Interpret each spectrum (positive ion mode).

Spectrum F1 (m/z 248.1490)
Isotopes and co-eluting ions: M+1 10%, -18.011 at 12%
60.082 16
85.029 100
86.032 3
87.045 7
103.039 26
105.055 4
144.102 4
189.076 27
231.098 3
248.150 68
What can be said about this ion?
C11H21NO5, seen as [M+H]+: CAR 4:0;O. Belongs to acylcarnitine. RT 2.1 min. CE 30.
Peak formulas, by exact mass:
- m/z 248.150 precursor
- m/z 189.076 C8H13O5+ (C3H9N lost)
- m/z 144.102 C7H14NO2+ (C4H8O3 lost)
- m/z 103.039 C4H7O3+ (C7H15NO2 lost)
- m/z 85.029 C4H5O2+ (C7H17NO3 lost)
- m/z 60.082 C3H10N+ (C8H12O5 lost)

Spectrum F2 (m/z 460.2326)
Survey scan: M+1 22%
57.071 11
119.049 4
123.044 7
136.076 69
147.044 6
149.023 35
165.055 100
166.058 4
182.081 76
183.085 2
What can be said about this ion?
Formula only (level 4): ion C25H34NO7+; adduct uncertain. RT 2.1 min. CE 30.
Peak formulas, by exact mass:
- m/z 182.081 C9H12NO3+
- m/z 165.055 C9H9O3+
- m/z 149.023 C8H5O3+
- m/z 147.044 C9H7O2+
- m/z 123.044 C7H7O2+
- m/z 57.071 C4H9+

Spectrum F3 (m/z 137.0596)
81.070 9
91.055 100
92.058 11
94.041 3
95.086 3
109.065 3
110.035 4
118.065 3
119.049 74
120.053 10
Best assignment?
[M+H]+, C8H8O2, O=C(O)Cc1ccccc1, Phenylacetic acid [level 2]. (Benzenoids > Benzene and substituted derivatives). RT 2.2 min. CE 30.
Peak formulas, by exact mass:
- m/z 119.049 C8H7O+ (H2O lost)
- m/z 109.065 C7H9O+ (CO lost)
- m/z 91.055 C7H7+ benzyl/tropylium
- m/z 81.070 C6H9+ (C2O2 lost)

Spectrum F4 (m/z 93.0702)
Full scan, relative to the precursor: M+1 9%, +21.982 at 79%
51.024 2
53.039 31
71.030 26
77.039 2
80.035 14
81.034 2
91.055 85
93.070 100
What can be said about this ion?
No annotation. RT 2.2 min. CE 30.

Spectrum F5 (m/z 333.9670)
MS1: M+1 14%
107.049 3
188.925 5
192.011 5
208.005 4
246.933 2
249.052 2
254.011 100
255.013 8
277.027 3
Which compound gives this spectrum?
No annotation. RT 2.2 min. CE 30.

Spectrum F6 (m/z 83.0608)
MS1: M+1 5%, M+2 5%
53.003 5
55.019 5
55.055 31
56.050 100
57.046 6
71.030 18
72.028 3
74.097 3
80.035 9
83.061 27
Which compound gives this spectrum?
Not annotated. RT 2.2 min. CE 30.

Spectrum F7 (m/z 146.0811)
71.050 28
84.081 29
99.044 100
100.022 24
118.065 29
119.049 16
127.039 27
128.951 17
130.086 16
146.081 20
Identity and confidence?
Composition C6H12NO3+; not identified further. (p = 0.98). RT 2.2 min. CE 30.
Peak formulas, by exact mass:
- m/z 146.081 precursor
- m/z 99.044 C5H7O2+ (CH5NO lost)
- m/z 84.081 C5H10N+ (CH2O3 lost)
- m/z 71.050 C4H7O+ (C2H5NO2 lost)

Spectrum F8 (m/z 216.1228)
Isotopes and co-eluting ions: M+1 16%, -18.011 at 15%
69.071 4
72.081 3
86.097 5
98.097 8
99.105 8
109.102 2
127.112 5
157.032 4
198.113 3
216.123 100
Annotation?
Composition C10H18NO4+; not identified further. (p = 0.99). RT 2.2 min. CE 30.
Peak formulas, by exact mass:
- m/z 216.123 precursor
- m/z 198.113 C10H16NO3+ (H2O lost)
- m/z 127.112 C8H15O+ (C2H3NO3 lost)
- m/z 109.102 C8H13+ (C2H5NO4 lost)
- m/z 98.097 C6H12N+ (C4H6O4 lost)
- m/z 86.097 C5H12N+ (C5H6O4 lost)
- m/z 72.081 C4H10N+ (C6H8O4 lost)
- m/z 69.071 C5H9+ (C5H9NO4 lost)

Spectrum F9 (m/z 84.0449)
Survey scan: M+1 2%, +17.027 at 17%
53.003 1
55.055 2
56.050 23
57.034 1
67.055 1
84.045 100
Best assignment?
No annotation. RT 2.3 min. CE 30.

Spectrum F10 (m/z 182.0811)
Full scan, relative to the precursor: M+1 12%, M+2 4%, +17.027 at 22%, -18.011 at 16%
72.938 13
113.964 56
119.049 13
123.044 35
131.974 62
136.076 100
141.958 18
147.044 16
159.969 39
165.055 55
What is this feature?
Tyrosine, NC(Cc1ccc(O)cc1)C(=O)O; C9H11NO3, [M+H]+. No standard was run. Class: Carboxylic acids and derivatives. (p = 0.93). RT 2.3 min. CE 30.
Peak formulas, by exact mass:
- m/z 165.055 C9H9O3+ (NH3 lost)
- m/z 147.044 C9H7O2+ (H2O + NH3 lost)
- m/z 136.076 C8H10NO+ tyrosine immonium
- m/z 123.044 C7H7O2+ (C2H5NO lost)
- m/z 119.049 C8H7O+ (CH5NO2 lost)
Candidates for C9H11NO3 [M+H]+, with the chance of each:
- Tyrosine, NC(Cc1ccc(O)cc1)C(=O)O, p=0.93
- none of these, p=0.07

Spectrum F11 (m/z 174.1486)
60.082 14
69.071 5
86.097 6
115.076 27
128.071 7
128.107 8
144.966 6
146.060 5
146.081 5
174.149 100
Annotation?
Composition C9H20NO2+; not identified further. (p = 0.99). RT 2.3 min. CE 30.
Peak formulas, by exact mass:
- m/z 174.149 precursor
- m/z 128.107 C7H14NO+ (C2H6O lost)
- m/z 115.076 C6H11O2+ (C3H9N lost)
- m/z 86.097 C5H12N+ (C4H8O2 lost)
- m/z 69.071 C5H9+ (C4H11NO2 lost)
- m/z 60.082 C3H10N+ (C6H10O2 lost)
Candidates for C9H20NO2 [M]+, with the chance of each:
- [(2R)-2-hydroxy-4-oxohexyl]-trimethylazanium, CCC(=O)CC(O)C[N+](C)(C)C, p=0.38
- Muscarine, CC1OC(C[N+](C)(C)C)CC1O, p=0.07
- none of these, p=0.55

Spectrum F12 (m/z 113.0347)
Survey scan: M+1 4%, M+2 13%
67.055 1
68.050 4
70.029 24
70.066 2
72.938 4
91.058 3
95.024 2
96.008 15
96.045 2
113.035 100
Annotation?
C4H5N2O2+; most likely C4H4N2O2 as [M+H]+. No structure assigned. (p = 0.95). RT 2.4 min. CE 30.
Peak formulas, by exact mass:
- m/z 113.035 precursor
- m/z 96.008 C4H2NO2+ (NH3 lost)
- m/z 95.024 C4H3N2O+ (H2O lost)
- m/z 70.029 C3H4NO+ (HNCO lost)
Candidates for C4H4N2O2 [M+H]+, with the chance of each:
- Uracil, O=c1cc[nH]c(=O)[nH]1, p=0.34
- none of these, p=0.66

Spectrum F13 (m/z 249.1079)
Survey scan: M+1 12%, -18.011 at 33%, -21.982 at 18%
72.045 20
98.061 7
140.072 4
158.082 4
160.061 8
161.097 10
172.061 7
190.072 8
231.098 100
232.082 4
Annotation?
C9H17N2O6+; most likely C9H16N2O6 as [M+H]+. No structure assigned. (p = 0.85). RT 2.4 min. CE 30.
Peak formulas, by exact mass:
- m/z 232.082 C9H14NO6+ (NH3 lost)
- m/z 231.098 C9H15N2O5+ (H2O lost)
- m/z 190.072 C7H12NO5+ (C2H5NO lost)
- m/z 172.061 C7H10NO4+ (C2H7NO2 lost)
- m/z 160.061 C6H10NO4+ (C3H7NO2 lost)
- m/z 140.072 C7H10NO2+ (C2H7NO4 lost)
- m/z 98.061 C5H8NO+ (C4H9NO5 lost)
- m/z 72.045 C3H6NO+ (C6H11NO5 lost)

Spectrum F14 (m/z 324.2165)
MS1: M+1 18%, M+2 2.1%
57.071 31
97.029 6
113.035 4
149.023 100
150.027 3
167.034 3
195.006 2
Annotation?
C18H30NO4+; most likely C18H26O4 as [M+NH4]+. No structure assigned. Class: Benzene and substituted derivatives. (p = 0.96). RT 2.5 min. CE 30.
Peak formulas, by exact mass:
- m/z 149.023 C8H5O3+ (C10H25NO lost)
- m/z 97.029 C5H5O2+
- m/z 57.071 C4H9+

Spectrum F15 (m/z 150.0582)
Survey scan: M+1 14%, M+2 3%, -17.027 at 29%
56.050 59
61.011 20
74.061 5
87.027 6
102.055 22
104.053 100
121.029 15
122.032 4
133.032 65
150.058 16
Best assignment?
[M+H]+, C5H11NO2S, CSCCC(N)C(=O)O, Methionine [level 2]. Belongs to Organic acids and derivatives > Carboxylic acids and derivatives. RT 2.5 min. CE 30.
Peak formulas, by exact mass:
- m/z 150.058 precursor
- m/z 133.032 C5H9O2S+ (NH3 lost)
- m/z 104.053 C4H10NS+ (CH2O2 lost)
- m/z 102.055 C4H8NO2+ (CH4S lost)
- m/z 87.027 C4H7S+ (CH5NO2 lost)
- m/z 74.061 C3H8NO+ (C2H4OS lost)
- m/z 61.011 C2H5S+ (C3H7NO2 lost)
- m/z 56.050 C3H6N+ (C2H6O2S lost)

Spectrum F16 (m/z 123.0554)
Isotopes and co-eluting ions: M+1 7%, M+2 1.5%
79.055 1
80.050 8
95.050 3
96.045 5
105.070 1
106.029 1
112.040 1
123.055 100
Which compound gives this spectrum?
Composition C6H7N2O+; not identified further. Class: Pyridines and derivatives. (p = 1.00). RT 2.5 min. CE 30.
Peak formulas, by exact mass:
- m/z 123.055 precursor
- m/z 106.029 C6H4NO+ (NH3 lost)
- m/z 96.045 C5H6NO+ (HCN lost)
- m/z 80.050 C5H6N+ (HNCO lost)

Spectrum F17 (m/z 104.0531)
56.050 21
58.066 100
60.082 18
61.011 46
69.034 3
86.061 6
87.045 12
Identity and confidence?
Composition C4H10NS+; not identified further. May be an in-source fragment. (p = 1.00). RT 2.5 min. CE 30.
Peak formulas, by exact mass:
- m/z 61.011 C2H5S+ (C2H5N lost)
- m/z 60.082 C3H10N+ (CS lost)
- m/z 58.066 C3H8N+ (CH2S lost)
- m/z 56.050 C3H6N+ (CH4S lost)

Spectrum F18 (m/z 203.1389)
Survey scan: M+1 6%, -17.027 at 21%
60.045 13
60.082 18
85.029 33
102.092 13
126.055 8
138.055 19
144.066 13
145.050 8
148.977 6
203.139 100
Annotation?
Composition C9H19N2O3+; not identified further. (p = 1.00). RT 2.5 min. CE 30.
Peak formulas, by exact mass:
- m/z 203.139 precursor
- m/z 144.066 C6H10NO3+ (C3H9N lost)
- m/z 126.055 C6H8NO2+ (C3H11NO lost)
- m/z 102.092 C5H12NO+ (C4H7NO2 lost)
- m/z 85.029 C4H5O2+ (C5H14N2O lost)
- m/z 60.082 C3H10N+ (C6H9NO3 lost)
- m/z 60.045 C2H6NO+ (C7H13NO2 lost)

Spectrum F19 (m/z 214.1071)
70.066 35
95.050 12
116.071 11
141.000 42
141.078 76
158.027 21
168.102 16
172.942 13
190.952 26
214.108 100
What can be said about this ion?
C10H16NO4+; most likely C10H15NO4 as [M+H]+. No structure assigned. Class: Carboxylic acids and derivatives. (p = 0.93). RT 2.5 min. CE 30.
Peak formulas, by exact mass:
- m/z 214.108 precursor
- m/z 168.102 C9H14NO2+ (CH2O2 lost)
- m/z 116.071 C5H10NO2+ (C5H6O2 lost)
- m/z 95.050 C6H7O+ (C4H9NO3 lost)
- m/z 70.066 C4H8N+ (C6H8O4 lost)

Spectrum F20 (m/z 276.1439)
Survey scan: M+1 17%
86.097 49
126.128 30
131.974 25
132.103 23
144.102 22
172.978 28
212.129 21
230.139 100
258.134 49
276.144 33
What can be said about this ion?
Composition C12H22NO6+; not identified further. Class: Carboxylic acids and derivatives. (p = 0.98). RT 2.5 min. CE 30.
Peak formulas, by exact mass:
- m/z 276.144 precursor
- m/z 258.134 C12H20NO5+ (H2O lost)
- m/z 230.139 C11H20NO4+ (CH2O2 lost)
- m/z 212.129 C11H18NO3+ (CH2O2 + H2O lost)
- m/z 144.102 C7H14NO2+ (C5H8O4 lost)
- m/z 132.103 C6H14NO2+ (C6H8O4 lost)
- m/z 126.128 C8H16N+ (C4H6O6 lost)
- m/z 86.097 C5H12N+ (C7H10O6 lost)

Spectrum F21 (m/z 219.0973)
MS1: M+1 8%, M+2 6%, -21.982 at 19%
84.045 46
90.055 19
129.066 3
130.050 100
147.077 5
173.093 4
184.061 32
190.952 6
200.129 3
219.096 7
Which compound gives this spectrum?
C8H15N2O5+; most likely C8H14N2O5 as [M+H]+. No structure assigned. Class: Carboxylic acids and derivatives. (p = 0.97). RT 2.6 min. CE 30.
Peak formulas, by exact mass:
- m/z 219.096 precursor
- m/z 184.061 C8H10NO4+ (H2O + NH3 lost)
- m/z 173.093 C7H13N2O3+ (CH2O2 lost)
- m/z 147.077 C5H11N2O3+ (C3H4O2 lost)
- m/z 130.050 C5H8NO3+ (C3H7NO2 lost)
- m/z 90.055 C3H8NO2+ (C5H7NO3 lost)
- m/z 84.045 C4H6NO+ (C4H9NO4 lost)
Candidates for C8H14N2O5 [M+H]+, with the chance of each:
- N-lactoylglutamine, CC(O)C(=O)NC(CCC(N)=O)C(=O)O, p=0.49
- none of these, p=0.51

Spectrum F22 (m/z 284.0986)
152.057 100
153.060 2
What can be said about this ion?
C10H14N5O5+; most likely C10H13N5O5 as [M+H]+. No structure assigned. (p = 0.96). RT 2.6 min. CE 30.
Peak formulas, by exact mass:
- m/z 152.057 C5H6N5O+ (C5H8O4 lost)
Candidates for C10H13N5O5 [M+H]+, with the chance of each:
- Guanosine, Nc1nc2c(ncn2C2OC(CO)C(O)C2O)c(=O)[nH]1, p=0.13
- Nc1c2ncn(C3OC(CO)C(O)C3O)c2nc[n+]1[O-], p=0.05
- none of these, p=0.82

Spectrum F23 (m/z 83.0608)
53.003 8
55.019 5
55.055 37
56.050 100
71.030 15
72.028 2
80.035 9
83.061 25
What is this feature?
Not annotated. RT 2.6 min. CE 30.

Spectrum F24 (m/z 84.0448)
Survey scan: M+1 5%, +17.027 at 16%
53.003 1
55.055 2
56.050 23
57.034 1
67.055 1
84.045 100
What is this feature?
No annotation. RT 2.7 min. CE 30.

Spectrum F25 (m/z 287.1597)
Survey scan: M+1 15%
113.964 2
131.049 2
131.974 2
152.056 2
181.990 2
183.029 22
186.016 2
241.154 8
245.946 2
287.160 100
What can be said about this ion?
Unknown. RT 2.7 min. CE 30.

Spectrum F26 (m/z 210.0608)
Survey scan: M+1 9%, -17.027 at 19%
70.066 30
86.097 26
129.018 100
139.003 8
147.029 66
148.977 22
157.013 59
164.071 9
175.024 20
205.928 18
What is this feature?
Composition C6H12NO7+; not identified further. (p = 1.00). RT 2.7 min. CE 30.
Peak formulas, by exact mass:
- m/z 175.024 C6H7O6+ (H2O + NH3 lost)
- m/z 157.013 C6H5O5+ (2 H2O + NH3 lost)
- m/z 147.029 C5H7O5+ (CH5NO2 lost)
- m/z 129.018 C5H5O4+ (CH7NO3 lost)

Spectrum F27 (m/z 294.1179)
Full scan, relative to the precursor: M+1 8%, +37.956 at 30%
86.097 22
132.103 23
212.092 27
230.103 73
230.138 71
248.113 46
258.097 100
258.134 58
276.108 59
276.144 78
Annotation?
C11H20NO8+; most likely C11H19NO8 as [M+H]+. No structure assigned. Class: Carboxylic acids and derivatives. (p = 0.91). RT 2.7 min. CE 30.
Peak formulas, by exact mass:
- m/z 276.108 C11H18NO7+ (H2O lost)
- m/z 258.097 C11H16NO6+ (2 H2O lost)
- m/z 248.113 C10H18NO6+ (CH2O2 lost)
- m/z 230.103 C10H16NO5+ (CH2O2 + H2O lost)
- m/z 212.092 C10H14NO4+ (CH6O4 lost)
- m/z 132.103 C6H14NO2+ (C5H6O6 lost)
- m/z 86.097 C5H12N+

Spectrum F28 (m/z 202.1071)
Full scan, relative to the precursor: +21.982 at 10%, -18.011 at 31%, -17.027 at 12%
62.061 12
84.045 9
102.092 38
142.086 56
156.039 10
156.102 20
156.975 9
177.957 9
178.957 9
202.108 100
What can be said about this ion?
Composition C9H16NO4+; not identified further. (p = 1.00). RT 2.9 min. CE 30.
Peak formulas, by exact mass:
- m/z 202.108 precursor
- m/z 156.102 C8H14NO2+ (CH2O2 lost)
- m/z 142.086 C7H12NO2+ (C2H4O2 lost)
- m/z 102.092 C5H12NO+ (C4H4O3 lost)
- m/z 84.045 C4H6NO+ (C5H10O3 lost)
- m/z 62.061 C2H8NO+ (C7H8O3 lost)

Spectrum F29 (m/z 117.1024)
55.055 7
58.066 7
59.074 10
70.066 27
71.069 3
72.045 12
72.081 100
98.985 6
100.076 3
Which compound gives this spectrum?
Composition C5H13N2O+; not identified further. (p = 1.00). RT 2.9 min. CE 30.
Peak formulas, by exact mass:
- m/z 72.081 C4H10N+ (CH3NO lost)
- m/z 72.045 C3H6NO+ (C2H7N lost)
- m/z 70.066 C4H8N+ (CH5NO lost)
- m/z 58.066 C3H8N+ (C2H5NO lost)
- m/z 55.055 C4H7+ (CH6N2O lost)

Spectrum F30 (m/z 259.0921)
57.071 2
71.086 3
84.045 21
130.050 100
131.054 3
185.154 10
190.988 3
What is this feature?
Composition C10H15N2O6+; not identified further. Class: Carboxylic acids and derivatives. (p = 1.00). RT 2.9 min. CE 30.
Peak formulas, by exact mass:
- m/z 130.050 C5H8NO3+ (C5H7NO3 lost)
- m/z 84.045 C4H6NO+ (C6H9NO5 lost)

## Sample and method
Species: Mus musculus
Instrument: Thermo Q Exactive Orbitrap
Material: kidney
Strain: C57BL/6
Time: day 21 after surgery
Method: positive mode
Treatment: unilateral ischemia-reperfusion (UIR)
Sample metadata: chromatography: Reversed phase; ACQUITY UPLC® HSS T3 column
Data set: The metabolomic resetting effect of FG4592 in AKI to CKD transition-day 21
